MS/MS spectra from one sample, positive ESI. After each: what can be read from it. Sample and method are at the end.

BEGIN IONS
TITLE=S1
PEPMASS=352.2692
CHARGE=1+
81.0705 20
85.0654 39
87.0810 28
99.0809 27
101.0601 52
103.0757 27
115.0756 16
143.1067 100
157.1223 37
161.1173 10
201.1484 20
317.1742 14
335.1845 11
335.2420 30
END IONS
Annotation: Ion C17H38NO6+, likely [M+NH4]+ of C17H34O6; structure open. tR 445 s.
Peak assignments: 81.0705: C6H9+ | 85.0654: C5H9O+ | 87.0810: C5H11O+ | 99.0809: C6H11O+ | 101.0601: C5H9O2+ | 103.0757: C5H11O2+ | 115.0756: C6H11O2+ | 143.1067: C8H15O2+ | 157.1223: C9H17O2+ loss of C8H21NO4 | 161.1173: C8H17O3+ loss of C9H21NO3

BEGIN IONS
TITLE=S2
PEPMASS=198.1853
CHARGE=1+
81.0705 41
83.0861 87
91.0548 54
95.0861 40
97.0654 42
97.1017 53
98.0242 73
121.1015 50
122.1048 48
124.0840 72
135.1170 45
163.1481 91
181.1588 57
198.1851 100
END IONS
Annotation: Composition C12H24NO+; not identified further. tR 447 s.
Ranked candidates for C12H25NO2 [M+H-H2O]+: 3-hydroxydodecanamide, CCCCCCCCCC(O)CC(N)=O (5%) | other (95%)
Peak assignments: 81.0705: C6H9+ loss of C6H15NO | 83.0861: C6H11+ loss of C6H13NO | 91.0548: C7H7+ loss of C5H17NO | 95.0861: C7H11+ loss of C5H13NO | 97.0654: C6H9O+ loss of C6H15N | 97.1017: C7H13+ loss of C5H11NO | 135.1170: C10H15+ loss of C2H9NO | 163.1481: C12H19+ loss of H2O + NH3 | 181.1588: C12H21O+ loss of NH3 | 198.1851: precursor

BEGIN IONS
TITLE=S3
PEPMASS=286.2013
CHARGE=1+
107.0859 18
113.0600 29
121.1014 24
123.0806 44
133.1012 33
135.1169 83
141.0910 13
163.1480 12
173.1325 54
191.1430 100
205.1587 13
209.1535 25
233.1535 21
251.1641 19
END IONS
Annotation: Composition C15H28NO4+; not identified further. tR 448 s.
Peak assignments: 107.0859: C8H11+ loss of C7H17NO4 | 113.0600: C6H9O2+ loss of C9H19NO2 | 133.1012: C10H13+ loss of C5H15NO4 | 135.1169: C10H15+ loss of C5H13NO4 | 141.0910: C8H13O2+ loss of C7H15NO2 | 163.1480: C12H19+ loss of C3H9NO4 | 173.1325: C13H17+ loss of C2H11NO4 | 191.1430: C13H19O+ loss of C2H9NO3 | 205.1587: C14H21O+ loss of CH7NO3 | 209.1535: C13H21O2+ loss of C2H7NO2 | 233.1535: C15H21O2+ loss of 2 H2O + NH3 | 251.1641: C15H23O3+ loss of H2O + NH3

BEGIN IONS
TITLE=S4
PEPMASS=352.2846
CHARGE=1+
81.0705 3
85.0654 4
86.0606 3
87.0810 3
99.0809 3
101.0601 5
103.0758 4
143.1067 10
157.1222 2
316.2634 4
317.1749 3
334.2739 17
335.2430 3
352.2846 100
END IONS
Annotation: Composition C21H38NO3+; not identified further. tR 448 s.
Peak assignments: 81.0705: C6H9+ | 85.0654: C5H9O+ | 86.0606: C4H8NO+ | 87.0810: C5H11O+ | 99.0809: C6H11O+ | 101.0601: C5H9O2+ | 103.0758: C5H11O2+ | 143.1067: C8H15O2+ | 157.1222: C9H17O2+ loss of C12H21NO | 316.2634: C21H34NO+ loss of 2 H2O | 334.2739: C21H36NO2+ loss of H2O | 352.2846: precursor

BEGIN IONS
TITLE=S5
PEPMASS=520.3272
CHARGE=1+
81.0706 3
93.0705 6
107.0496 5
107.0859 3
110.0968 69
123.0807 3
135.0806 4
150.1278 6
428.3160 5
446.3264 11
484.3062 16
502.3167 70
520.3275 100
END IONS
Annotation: Composition C29H46NO7+; not identified further. tR 448 s.
Peak assignments: 81.0706: C6H9+ | 93.0705: C7H9+ | 107.0496: C7H7O+ | 107.0859: C8H11+ | 110.0968: C7H12N+ | 135.0806: C9H11O+ | 150.1278: C10H16N+ | 428.3160: C27H42NO3+ loss of C2H4O4 | 446.3264: C27H44NO4+ loss of C2H2O3 | 484.3062: C29H42NO5+ loss of 2 H2O | 502.3167: C29H44NO6+ loss of H2O | 520.3275: precursor

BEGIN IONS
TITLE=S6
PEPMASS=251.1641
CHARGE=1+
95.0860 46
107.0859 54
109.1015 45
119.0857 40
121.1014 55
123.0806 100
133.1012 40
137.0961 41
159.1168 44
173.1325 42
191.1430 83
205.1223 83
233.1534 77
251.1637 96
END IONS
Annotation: Composition C15H23O3+; not identified further. Co-elutes with S3, which gives this ion as a fragment: possibly formed in the source. tR 449 s.
Peak assignments: 95.0860: C7H11+ loss of C8H12O3 | 107.0859: C8H11+ loss of C7H12O3 | 109.1015: C8H13+ loss of C7H10O3 | 119.0857: C9H11+ loss of C6H12O3 | 133.1012: C10H13+ loss of C5H10O3 | 137.0961: C9H13O+ loss of C6H10O2 | 159.1168: C12H15+ loss of C3H8O3 | 173.1325: C13H17+ loss of C2H6O3 | 191.1430: C13H19O+ loss of C2H4O2 | 205.1223: C13H17O2+ loss of C2H6O | 233.1534: C15H21O2+ loss of H2O | 251.1637: precursor

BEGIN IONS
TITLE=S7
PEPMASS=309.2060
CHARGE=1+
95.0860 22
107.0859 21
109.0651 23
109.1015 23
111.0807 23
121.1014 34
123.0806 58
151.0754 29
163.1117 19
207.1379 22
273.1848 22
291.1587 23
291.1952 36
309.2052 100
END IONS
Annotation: Composition C18H29O4+; not identified further. tR 450 s.
Peak assignments: 95.0860: C7H11+ | 107.0859: C8H11+ | 109.0651: C7H9O+ | 109.1015: C8H13+ | 111.0807: C7H11O+ loss of C11H18O3 | 151.0754: C9H11O2+ loss of C9H18O2 | 163.1117: C11H15O+ loss of C7H14O3 | 207.1379: C13H19O2+ loss of C5H10O2 | 273.1848: C18H25O2+ loss of 2 H2O | 291.1952: C18H27O3+ loss of H2O | 309.2052: precursor

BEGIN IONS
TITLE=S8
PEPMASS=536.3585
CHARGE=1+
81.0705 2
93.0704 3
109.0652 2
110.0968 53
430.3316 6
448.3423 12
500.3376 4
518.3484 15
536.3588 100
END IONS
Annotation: Composition C30H50NO7+; not identified further. tR 452 s.
Peak assignments: 81.0705: C6H9+ | 93.0704: C7H9+ | 109.0652: C7H9O+ | 110.0968: C7H12N+ | 430.3316: C27H44NO3+ loss of C3H6O4 | 448.3423: C27H46NO4+ loss of C3H4O3 | 500.3376: C30H46NO5+ loss of 2 H2O | 518.3484: C30H48NO6+ loss of H2O | 536.3588: precursor

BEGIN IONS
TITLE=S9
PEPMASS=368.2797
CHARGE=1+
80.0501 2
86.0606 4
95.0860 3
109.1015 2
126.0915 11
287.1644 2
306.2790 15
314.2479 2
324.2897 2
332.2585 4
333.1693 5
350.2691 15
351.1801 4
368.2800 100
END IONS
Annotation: Composition C21H38NO4+; not identified further. tR 454 s.
Peak assignments: 80.0501: C5H6N+ | 86.0606: C4H8NO+ | 95.0860: C7H11+ | 109.1015: C8H13+ | 126.0915: C7H12NO+ | 306.2790: C20H36NO+ loss of CH2O3 | 314.2479: C21H32NO+ loss of 3 H2O | 324.2897: C20H38NO2+ loss of CO2 | 332.2585: C21H34NO2+ loss of 2 H2O | 350.2691: C21H36NO3+ loss of H2O | 368.2800: precursor

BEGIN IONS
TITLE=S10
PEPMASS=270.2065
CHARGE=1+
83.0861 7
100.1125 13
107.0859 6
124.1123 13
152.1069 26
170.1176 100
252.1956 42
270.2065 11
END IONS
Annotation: Ion C15H28NO3+, likely [M+H]+ of C15H27NO3; structure open. tR 454 s.
Peak assignments: 83.0861: C6H11+ loss of C9H17NO3 | 100.1125: C6H14N+ loss of C9H14O3 | 107.0859: C8H11+ loss of C7H17NO3 | 124.1123: C8H14N+ loss of C7H14O3 | 152.1069: C9H14NO+ loss of C6H14O2 | 170.1176: C9H16NO2+ loss of C6H12O | 252.1956: C15H26NO2+ loss of H2O | 270.2065: precursor

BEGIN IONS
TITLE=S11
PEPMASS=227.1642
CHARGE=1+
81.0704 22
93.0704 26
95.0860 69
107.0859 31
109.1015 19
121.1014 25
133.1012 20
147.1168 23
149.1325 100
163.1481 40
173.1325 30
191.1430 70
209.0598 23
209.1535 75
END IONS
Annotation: Composition C13H23O3+; not identified further. tR 455 s.
Peak assignments: 81.0704: C6H9+ loss of C7H14O3 | 93.0704: C7H9+ loss of C6H14O3 | 95.0860: C7H11+ loss of C6H12O3 | 107.0859: C8H11+ loss of C5H12O3 | 109.1015: C8H13+ loss of C5H10O3 | 133.1012: C10H13+ loss of C3H10O3 | 147.1168: C11H15+ loss of C2H8O3 | 149.1325: C11H17+ loss of C2H6O3 | 163.1481: C12H19+ loss of CH2O2 + H2O | 173.1325: C13H17+ loss of 3 H2O | 191.1430: C13H19O+ loss of 2 H2O | 209.1535: C13H21O2+ loss of H2O

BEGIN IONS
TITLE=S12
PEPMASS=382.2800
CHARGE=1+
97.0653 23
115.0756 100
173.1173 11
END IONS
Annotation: Ion C18H40NO7+, likely [M+NH4]+ of C18H36O7; structure open. tR 456 s.
Ranked candidates for C18H36O7 [M+NH4]+: CC(O)COC(C)COC(C)COC(C)COC(C)COCC1CO1 (in silico) (7%) | CC(O)COC(C)COCC(C)OCC(C)OCC1COC(C)(C)O1 (4%) | CC(=O)COCC(C)OCC(C)OCC(C)OCC(C)OCC(C)O (in silico) (3%) | other (86%)
Peak assignments: 97.0653: C6H9O+ | 115.0756: C6H11O2+ | 173.1173: C9H17O3+

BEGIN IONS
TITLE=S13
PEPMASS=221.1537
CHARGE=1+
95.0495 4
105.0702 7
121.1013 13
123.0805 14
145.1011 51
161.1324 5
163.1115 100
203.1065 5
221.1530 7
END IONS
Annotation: Composition C14H21O2+; not identified further. tR 456 s.
Peak assignments: 95.0495: C6H7O+ loss of C8H14O | 105.0702: C8H9+ loss of C6H12O2 | 145.1011: C11H13+ loss of C3H8O2 | 161.1324: C12H17+ loss of C2H4O2 | 163.1115: C11H15O+ loss of C3H6O | 221.1530: precursor

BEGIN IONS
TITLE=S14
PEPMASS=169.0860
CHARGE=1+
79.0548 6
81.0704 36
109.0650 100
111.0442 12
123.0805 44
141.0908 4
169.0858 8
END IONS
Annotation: Composition C9H13O3+; not identified further. tR 457 s.
Peak assignments: 79.0548: C6H7+ loss of C3H6O3 | 81.0704: C6H9+ loss of C3H4O3 | 109.0650: C7H9O+ loss of C2H4O2 | 111.0442: C6H7O2+ loss of C3H6O | 141.0908: C8H13O2+ loss of CO | 169.0858: precursor

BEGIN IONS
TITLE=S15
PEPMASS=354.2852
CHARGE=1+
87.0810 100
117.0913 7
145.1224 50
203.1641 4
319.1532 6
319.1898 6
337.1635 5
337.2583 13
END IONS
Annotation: Ion C17H40NO6+, likely [M+NH4]+ of C17H36O6; structure open. Class: Organooxygen compounds. tR 457 s.
Ranked candidates for C17H36O6 [M+NH4]+: CCOCC(C)OCC(C)OCC(C)OCC(C)OCC(C)O (49%) | CCOC(C)COC(C)COC(C)COC(C)COC(C)CO (7%) | other (44%)
Peak assignments: 87.0810: C5H11O+ | 117.0913: C6H13O2+ | 145.1224: C8H17O2+ | 337.2583: C17H37O6+ loss of NH3

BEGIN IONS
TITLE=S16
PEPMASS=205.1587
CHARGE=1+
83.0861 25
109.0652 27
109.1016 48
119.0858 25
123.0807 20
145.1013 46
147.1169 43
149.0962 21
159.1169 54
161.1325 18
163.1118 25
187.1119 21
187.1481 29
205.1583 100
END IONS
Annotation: Composition C14H21O+; not identified further. tR 458 s.
Peak assignments: 83.0861: C6H11+ loss of C8H10O | 109.0652: C7H9O+ loss of C7H12 | 109.1016: C8H13+ loss of C6H8O | 119.0858: C9H11+ loss of C5H10O | 145.1013: C11H13+ loss of C3H8O | 147.1169: C11H15+ loss of C3H6O | 149.0962: C10H13O+ loss of C4H8 | 159.1169: C12H15+ loss of C2H6O | 161.1325: C12H17+ loss of C2H4O | 163.1118: C11H15O+ loss of C3H6 | 187.1481: C14H19+ loss of H2O | 205.1583: precursor

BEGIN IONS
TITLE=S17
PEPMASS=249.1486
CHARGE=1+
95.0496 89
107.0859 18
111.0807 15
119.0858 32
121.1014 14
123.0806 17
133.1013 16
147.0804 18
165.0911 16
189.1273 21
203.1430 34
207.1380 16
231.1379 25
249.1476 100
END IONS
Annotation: Composition C15H21O3+; not identified further. tR 458 s.
Peak assignments: 95.0496: C6H7O+ loss of C9H14O2 | 107.0859: C8H11+ loss of C7H10O3 | 111.0807: C7H11O+ loss of C8H10O2 | 119.0858: C9H11+ loss of C6H10O3 | 133.1013: C10H13+ loss of C5H8O3 | 147.0804: C10H11O+ loss of C5H10O2 | 165.0911: C10H13O2+ loss of C5H8O | 189.1273: C13H17O+ loss of C2H4O2 | 203.1430: C14H19O+ loss of CH2O2 | 207.1380: C13H19O2+ loss of C2H2O | 231.1379: C15H19O2+ loss of H2O | 249.1476: precursor

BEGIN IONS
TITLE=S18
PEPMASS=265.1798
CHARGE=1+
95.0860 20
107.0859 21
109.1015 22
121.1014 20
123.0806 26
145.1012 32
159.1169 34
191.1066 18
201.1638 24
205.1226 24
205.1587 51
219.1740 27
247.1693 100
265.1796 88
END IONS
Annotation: Composition C16H25O3+; not identified further. tR 460 s.
Peak assignments: 95.0860: C7H11+ loss of C9H14O3 | 107.0859: C8H11+ loss of C8H14O3 | 109.1015: C8H13+ loss of C8H12O3 | 145.1012: C11H13+ loss of C5H12O3 | 159.1169: C12H15+ loss of C4H10O3 | 191.1066: C12H15O2+ loss of C4H10O | 201.1638: C15H21+ loss of CH2O2 + H2O | 205.1226: C13H17O2+ loss of C3H8O | 205.1587: C14H21O+ loss of C2H4O2 | 219.1740: C15H23O+ loss of CH2O2 | 247.1693: C16H23O2+ loss of H2O | 265.1796: precursor

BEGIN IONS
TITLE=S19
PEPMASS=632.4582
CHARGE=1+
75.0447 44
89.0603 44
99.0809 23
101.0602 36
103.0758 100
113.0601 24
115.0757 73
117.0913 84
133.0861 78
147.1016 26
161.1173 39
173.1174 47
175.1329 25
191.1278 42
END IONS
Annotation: Ion C30H66NO12+, likely [M+NH4]+ of C30H62O12; structure open. Class: Organooxygen compounds. tR 461 s.
Peak assignments: 75.0447: C3H7O2+ | 89.0603: C4H9O2+ | 99.0809: C6H11O+ | 101.0602: C5H9O2+ | 103.0758: C5H11O2+ | 113.0601: C6H9O2+ | 115.0757: C6H11O2+ | 117.0913: C6H13O2+ | 133.0861: C6H13O3+ | 147.1016: C7H15O3+ | 161.1173: C8H17O3+ | 173.1174: C9H17O3+ | 175.1329: C9H19O3+ | 191.1278: C9H19O4+

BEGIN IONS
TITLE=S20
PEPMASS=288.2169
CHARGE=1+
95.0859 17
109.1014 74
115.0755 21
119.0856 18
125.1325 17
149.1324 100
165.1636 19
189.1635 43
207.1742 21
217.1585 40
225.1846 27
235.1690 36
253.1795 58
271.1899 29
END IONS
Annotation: Ion C15H30NO4+, likely [M+NH4]+ of C15H26O4; structure open. tR 463 s.
Peak assignments: 95.0859: C7H11+ loss of C8H19NO4 | 109.1014: C8H13+ loss of C7H17NO4 | 115.0755: C6H11O2+ loss of C9H19NO2 | 119.0856: C9H11+ loss of C6H19NO4 | 125.1325: C9H17+ loss of C6H13NO4 | 149.1324: C11H17+ loss of C4H13NO4 | 165.1636: C12H21+ loss of C3H9NO4 | 189.1635: C14H21+ loss of CH9NO4 | 207.1742: C14H23O+ loss of CH7NO3 | 217.1585: C15H21O+ loss of H9NO3 | 225.1846: C14H25O2+ loss of CH5NO2 | 235.1690: C15H23O2+ loss of 2 H2O + NH3 | 253.1795: C15H25O3+ loss of H2O + NH3

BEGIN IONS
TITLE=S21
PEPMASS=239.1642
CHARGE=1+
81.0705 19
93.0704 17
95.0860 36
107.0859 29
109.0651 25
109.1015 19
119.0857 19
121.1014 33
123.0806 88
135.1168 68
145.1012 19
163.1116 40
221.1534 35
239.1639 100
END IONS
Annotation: Composition C14H23O3+; not identified further. tR 463 s.
Peak assignments: 81.0705: C6H9+ loss of C8H14O3 | 93.0704: C7H9+ loss of C7H14O3 | 95.0860: C7H11+ loss of C7H12O3 | 107.0859: C8H11+ loss of C6H12O3 | 109.0651: C7H9O+ loss of C7H14O2 | 109.1015: C8H13+ loss of C6H10O3 | 119.0857: C9H11+ loss of C5H12O3 | 135.1168: C10H15+ loss of C4H8O3 | 145.1012: C11H13+ loss of C3H10O3 | 163.1116: C11H15O+ loss of C3H8O2 | 221.1534: C14H21O2+ loss of H2O | 239.1639: precursor

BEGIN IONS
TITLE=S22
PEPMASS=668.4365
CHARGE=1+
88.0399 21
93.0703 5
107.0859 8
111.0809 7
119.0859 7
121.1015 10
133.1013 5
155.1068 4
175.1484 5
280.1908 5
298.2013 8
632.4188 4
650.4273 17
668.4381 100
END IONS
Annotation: Composition C36H62NO10+; not identified further. tR 464 s.
Peak assignments: 88.0399: C3H6NO2+ | 93.0703: C7H9+ | 107.0859: C8H11+ | 111.0809: C7H11O+ | 119.0859: C9H11+ | 133.1013: C10H13+ | 155.1068: C9H15O2+ | 175.1484: C13H19+ | 280.1908: C16H26NO3+ | 298.2013: C16H28NO4+ | 632.4188: C36H58NO8+ loss of 2 H2O | 650.4273: C36H60NO9+ loss of H2O | 668.4381: precursor

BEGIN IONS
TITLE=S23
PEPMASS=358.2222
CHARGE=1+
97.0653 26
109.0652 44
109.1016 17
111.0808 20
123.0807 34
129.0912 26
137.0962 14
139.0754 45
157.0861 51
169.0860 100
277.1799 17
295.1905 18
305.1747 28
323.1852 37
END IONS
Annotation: Composition C18H32NO6+; not identified further. tR 466 s.
Peak assignments: 97.0653: C6H9O+ | 109.0652: C7H9O+ | 109.1016: C8H13+ | 111.0808: C7H11O+ | 129.0912: C7H13O2+ | 137.0962: C9H13O+ | 139.0754: C8H11O2+ | 157.0861: C8H13O3+ | 169.0860: C9H13O3+ loss of C9H19NO3 | 277.1799: C17H25O3+ loss of CH7NO3 | 295.1905: C17H27O4+ loss of CH5NO2 | 305.1747: C18H25O4+ loss of 2 H2O + NH3 | 323.1852: C18H27O5+ loss of H2O + NH3

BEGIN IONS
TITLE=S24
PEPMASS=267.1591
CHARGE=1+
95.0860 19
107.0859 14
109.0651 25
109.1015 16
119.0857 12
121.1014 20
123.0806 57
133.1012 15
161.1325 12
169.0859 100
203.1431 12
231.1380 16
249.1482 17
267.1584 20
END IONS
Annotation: Composition C15H23O4+; not identified further. tR 467 s.
Peak assignments: 95.0860: C7H11+ loss of C8H12O4 | 107.0859: C8H11+ loss of C7H12O4 | 109.0651: C7H9O+ loss of C8H14O3 | 109.1015: C8H13+ loss of C7H10O4 | 119.0857: C9H11+ loss of C6H12O4 | 133.1012: C10H13+ loss of C5H10O4 | 161.1325: C12H17+ loss of C3H6O4 | 169.0859: C9H13O3+ loss of C6H10O | 203.1431: C14H19O+ loss of CH2O2 + H2O | 231.1380: C15H19O2+ loss of 2 H2O | 249.1482: C15H21O3+ loss of H2O | 267.1584: precursor

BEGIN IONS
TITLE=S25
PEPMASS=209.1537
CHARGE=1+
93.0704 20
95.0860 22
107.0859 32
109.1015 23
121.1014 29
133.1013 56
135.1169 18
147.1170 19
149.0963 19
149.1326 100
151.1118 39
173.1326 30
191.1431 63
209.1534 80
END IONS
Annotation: Composition C13H21O2+; not identified further. tR 467 s.
Peak assignments: 93.0704: C7H9+ loss of C6H12O2 | 95.0860: C7H11+ loss of C6H10O2 | 107.0859: C8H11+ loss of C5H10O2 | 109.1015: C8H13+ loss of C5H8O2 | 133.1013: C10H13+ loss of C3H8O2 | 135.1169: C10H15+ loss of C3H6O2 | 147.1170: C11H15+ loss of C2H6O2 | 149.0963: C10H13O+ loss of C3H8O | 149.1326: C11H17+ loss of C2H4O2 | 151.1118: C10H15O+ loss of C3H6O | 173.1326: C13H17+ loss of 2 H2O | 191.1431: C13H19O+ loss of H2O | 209.1534: precursor

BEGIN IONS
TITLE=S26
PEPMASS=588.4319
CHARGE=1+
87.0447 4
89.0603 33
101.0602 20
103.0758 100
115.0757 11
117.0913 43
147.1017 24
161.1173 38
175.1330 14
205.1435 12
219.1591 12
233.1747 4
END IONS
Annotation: Ion C28H62NO11+, likely [M+NH4]+ of C28H58O11; structure open. tR 468 s.
Peak assignments: 87.0447: C4H7O2+ | 89.0603: C4H9O2+ | 101.0602: C5H9O2+ | 103.0758: C5H11O2+ | 115.0757: C6H11O2+ | 117.0913: C6H13O2+ | 147.1017: C7H15O3+ | 161.1173: C8H17O3+ | 175.1330: C9H19O3+ | 205.1435: C10H21O4+ | 219.1591: C11H23O4+ | 233.1747: C12H25O4+

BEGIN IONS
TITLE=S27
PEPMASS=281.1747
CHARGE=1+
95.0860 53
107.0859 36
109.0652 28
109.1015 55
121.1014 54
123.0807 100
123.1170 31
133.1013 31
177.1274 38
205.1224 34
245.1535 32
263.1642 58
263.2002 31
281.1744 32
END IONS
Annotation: Composition C16H25O4+; not identified further. tR 468 s.
Peak assignments: 95.0860: C7H11+ loss of C9H14O4 | 107.0859: C8H11+ loss of C8H14O4 | 109.0652: C7H9O+ loss of C9H16O3 | 109.1015: C8H13+ loss of C8H12O4 | 123.1170: C9H15+ loss of C7H10O4 | 133.1013: C10H13+ loss of C6H12O4 | 177.1274: C12H17O+ loss of C4H8O3 | 205.1224: C13H17O2+ loss of C3H8O2 | 245.1535: C16H21O2+ loss of 2 H2O | 263.1642: C16H23O3+ loss of H2O | 281.1744: precursor

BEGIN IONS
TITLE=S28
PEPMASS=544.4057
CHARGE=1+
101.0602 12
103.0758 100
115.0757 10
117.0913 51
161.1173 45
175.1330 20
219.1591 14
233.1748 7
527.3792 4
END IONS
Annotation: Ion C26H58NO10+, likely [M+NH4]+ of C26H54O10; structure open. tR 469 s.
Ranked candidates for C26H54O10 [M+NH4]+: CC(O)COC(C)COC(C)COC(C)COC(C)COC(C)COC(C)COC(C)COCCO (in silico) (15%) | CCOCC(O)COC(C)COC(C)COC(C)COC(C)COC(C)COC(C)COC(C)CO (5%) | CC(CO)OCC(C)OCC(C)OCC(C)OCC(C)OCC(C)OCC(C)OCC(C)OCCO (in silico) (5%) | other (75%)
Peak assignments: 101.0602: C5H9O2+ | 103.0758: C5H11O2+ | 115.0757: C6H11O2+ | 117.0913: C6H13O2+ | 161.1173: C8H17O3+ | 175.1330: C9H19O3+ | 219.1591: C11H23O4+ | 233.1748: C12H25O4+ | 527.3792: C26H55O10+ loss of NH3

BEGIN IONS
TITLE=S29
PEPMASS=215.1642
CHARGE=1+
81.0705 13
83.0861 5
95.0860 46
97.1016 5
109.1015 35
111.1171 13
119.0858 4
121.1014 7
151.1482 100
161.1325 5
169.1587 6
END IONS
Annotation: Ion C12H23O3+, likely [M+H]+ of C12H22O3; structure open. tR 469 s.
Peak assignments: 81.0705: C6H9+ loss of C6H14O3 | 83.0861: C6H11+ loss of C6H12O3 | 95.0860: C7H11+ loss of C5H12O3 | 97.1016: C7H13+ loss of C5H10O3 | 109.1015: C8H13+ loss of C4H10O3 | 111.1171: C8H15+ loss of C4H8O3 | 119.0858: C9H11+ loss of C3H12O3 | 151.1482: C11H19+ loss of CH2O2 + H2O | 161.1325: C12H17+ loss of 3 H2O | 169.1587: C11H21O+ loss of CH2O2

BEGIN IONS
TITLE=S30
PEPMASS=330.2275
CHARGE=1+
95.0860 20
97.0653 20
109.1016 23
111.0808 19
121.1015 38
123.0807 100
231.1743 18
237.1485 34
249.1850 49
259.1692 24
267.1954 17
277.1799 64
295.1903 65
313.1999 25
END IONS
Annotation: Composition C17H32NO5+; not identified further. tR 473 s.
Peak assignments: 95.0860: C7H11+ | 97.0653: C6H9O+ | 109.1016: C8H13+ | 111.0808: C7H11O+ | 231.1743: C16H23O+ loss of CH9NO4 | 237.1485: C14H21O3+ loss of C3H11NO2 | 249.1850: C16H25O2+ loss of CH7NO3 | 259.1692: C17H23O2+ loss of H9NO3 | 267.1954: C16H27O3+ loss of CH5NO2 | 277.1799: C17H25O3+ loss of 2 H2O + NH3 | 295.1903: C17H27O4+ loss of H2O + NH3

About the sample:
Species named by the depositors: Bacillariophyta
Mass spectrometer: Q Exactive
Study design: The design appears to include several culture groups (coded 1, 2 and C) with blanks and a pooled QC.
Preparation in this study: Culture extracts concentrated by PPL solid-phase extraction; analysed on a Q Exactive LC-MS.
Extract: PPL solid-phase extraction
Project: Non-targeted metabolomics of diatom culture extracts
Repository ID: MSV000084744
